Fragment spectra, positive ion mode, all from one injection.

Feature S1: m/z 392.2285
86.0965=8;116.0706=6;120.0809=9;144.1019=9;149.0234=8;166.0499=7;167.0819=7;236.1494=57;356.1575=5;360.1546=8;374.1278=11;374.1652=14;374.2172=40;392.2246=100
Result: No annotation. Elutes at 238 s.

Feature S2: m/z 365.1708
255.1114=4;273.1216=5;274.1311=4;287.1369=3;301.1172=13 C16H17N2O4+;315.0969=8;315.1337=11 C17H19N2O4+;321.1747=7;329.1111=4;333.1076=13;333.1441=98 C17H21N2O5+;347.1208=9;347.1587=7;365.1702=100 C18H25N2O6+ precursor
Result: Ion formula C18H25N2O6+; adduct and structure open. Elutes at 236 s.

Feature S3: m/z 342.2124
86.0965=17;87.0442=100 C4H7O2+;89.0598=8 C4H9O2+;116.0706=21;133.0860=5;144.1019=3;170.1174=3;171.1213=3;199.1804=10;227.1755=4;307.1181=2;325.1863=5 C14H29O8+
Result: Ion formula C14H32NO8+; adduct and structure open. Likely class: Organooxygen compounds. Elutes at 244 s.

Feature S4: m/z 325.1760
86.0966=3 C5H12N+;116.0706=6 C5H10NO2+;123.0805=3;133.0651=3 C9H9O+;151.0755=3 C9H11O2+;247.1441=7 C14H19N2O2+;275.1386=3 C15H19N2O3+;279.1706=8 C15H23N2O3+;289.1122=3;293.1133=3;293.1499=11 C15H21N2O4+;307.1261=4;307.1644=4 C16H23N2O4+;325.1766=100 C16H25N2O5+ precursor
Result: Tentative composition C16H25N2O5+. Elutes at 241 s.

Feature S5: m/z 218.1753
81.0700=17 C6H9+;85.0649=6 C5H9O+;95.0855=10 C7H11+;105.0699=5 C8H9+;119.0855=5 C9H11+;121.1011=5;123.1167=7 C9H15+;147.1167=18 C11H15+;165.1274=9 C11H17O+;174.1026=16;182.1539=24 C11H20NO+;183.1379=4 C11H19O2+;200.1644=29 C11H22NO2+;218.1750=100 C11H24NO3+ precursor
Result: Ion formula C11H24NO3+; adduct and structure open. Elutes at 243 s.

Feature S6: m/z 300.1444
86.0602=32 C4H8NO+;86.0965=9 C5H12N+;87.0442=17 C4H7O2+;104.0706=48 C4H10NO2+;133.0648=74 C9H9O+;139.0753=19 C8H11O2+;151.0754=100 C9H11O2+;179.0701=12 C10H11O3+;187.1440=8;197.0808=28 C10H13O4+;218.1176=24 C13H16NO2+;246.1124=10 C14H16NO3+;265.1044=9;282.1136=8
Result: Ion formula C14H22NO6+; adduct and structure open. Elutes at 239 s.

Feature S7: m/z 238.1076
91.0542=2;93.0699=4;121.0647=100 C8H9O+;164.0706=34 C9H10NO2+;224.0917=3;238.1071=12 C12H16NO4+ precursor
Result: Ion C12H16NO4+, likely [M+H]+ of C12H15NO4; structure open. Elutes at 244 s.
Structure candidates for C12H15NO4 [M+H]+, most likely first: CC(C(=O)O)C(=O)NCCc1ccc(O)cc1 0.13 | 4-[2-(4-hydroxyphenyl)ethylamino]-4-oxobutanoic acid, O=C(O)CCC(=O)NCCc1ccc(O)cc1 0.03 | not listed 0.84

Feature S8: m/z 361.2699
86.0965=8 C5H12N+;109.1011=7 C8H13+;137.0961=7 C9H13O+;154.1227=9 C9H16NO+;172.1331=13 C9H18NO2+;190.1437=22 C9H20NO3+;257.1292=6;308.2220=33 C18H30NO3+;325.2484=12 C18H33N2O3+;326.2324=15 C18H32NO4+;343.1267=13;343.1656=21;343.2591=29 C18H35N2O4+;361.2697=100 C18H37N2O5+ precursor
Result: Ion C18H37N2O5+, likely [M+H]+ of C18H36N2O5; structure open. Elutes at 240 s.

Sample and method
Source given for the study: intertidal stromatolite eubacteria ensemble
MS platform: Q Exactive
Sample: setting: stromatolite barrage pool; material: pool water (dissolved organic matter); site: S7; method: C18 reverse phase, positive ESI, Q Exactive
Data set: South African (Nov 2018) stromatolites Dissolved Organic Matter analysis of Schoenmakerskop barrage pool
